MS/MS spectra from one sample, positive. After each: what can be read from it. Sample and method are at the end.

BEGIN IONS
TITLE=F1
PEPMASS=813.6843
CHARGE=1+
813.675 27 C47H94N2O6P+ precursor
811.665 13
796.799 15
715.779 15
640.565 16
559.169 14
355.060 17
321.272 17
211.009 17 C4H8N2O6P+
184.072 100 C5H15NO4P+
170.964 13
166.059 13
163.146 18 C12H19+
124.999 18
END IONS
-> sphingomyelin; SM 42:2;O2; C47H93N2O6P; [M+H]+. Only the total of carbons and double bonds is known. Elutes at 675 s.

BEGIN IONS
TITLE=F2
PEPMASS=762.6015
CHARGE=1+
762.591 53 C42H85NO8P+ precursor
759.623 22
743.403 9
723.436 10
670.448 13
625.537 16
578.512 12 C36H68NO4+
556.526 10
223.124 9
185.112 12
185.074 13
184.073 100
124.995 9
101.960 9
END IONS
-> Level 3: PC 34:0 | C42H84NO8P | [M+H]+. Elutes at 758 s.

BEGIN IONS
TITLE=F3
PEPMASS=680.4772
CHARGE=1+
665.449 17
664.455 52 C41H63NO4P+ loss of CH4
663.452 100 C42H64O4P+ loss of NH3
660.654 5
608.383 7 C37H55NO4P+ loss of C5H12
607.391 18 C38H56O4P+ loss of C4H11N
552.330 10
551.329 24 C34H48O4P+
496.269 29
495.265 74 C30H40O4P+
440.202 17
439.201 41 C26H32O4P+
383.142 7 C22H24O4P+
264.269 6 C18H34N+
END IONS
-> Composition C42H67NO4P+; not identified further. Class: Organic phosphoric acids and derivatives. Confidence 0.94. Elutes at 830 s.

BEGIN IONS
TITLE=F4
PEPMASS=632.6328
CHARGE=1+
632.630 40 C42H82NO2+ precursor
616.597 18 C41H78NO2+ loss of CH4
336.104 12
292.305 12
266.253 12
265.269 33
264.269 100 C18H34N+
260.983 11
253.266 11
252.268 33 C17H34N+
213.055 12
197.013 12
165.160 11
135.112 12
END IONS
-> Cer 18:1;O2/24:0, C42H83NO3, [M+H-H2O]+; ceramide by its class-specific fragments. Double-bond positions are not determined. Elutes at 837 s.

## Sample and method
Source given for the study: mixed oral bacterial isolates
Mass spectrometer: maXis
Sample: medium: SHI medium with sucrose; material: biofilm extract
Data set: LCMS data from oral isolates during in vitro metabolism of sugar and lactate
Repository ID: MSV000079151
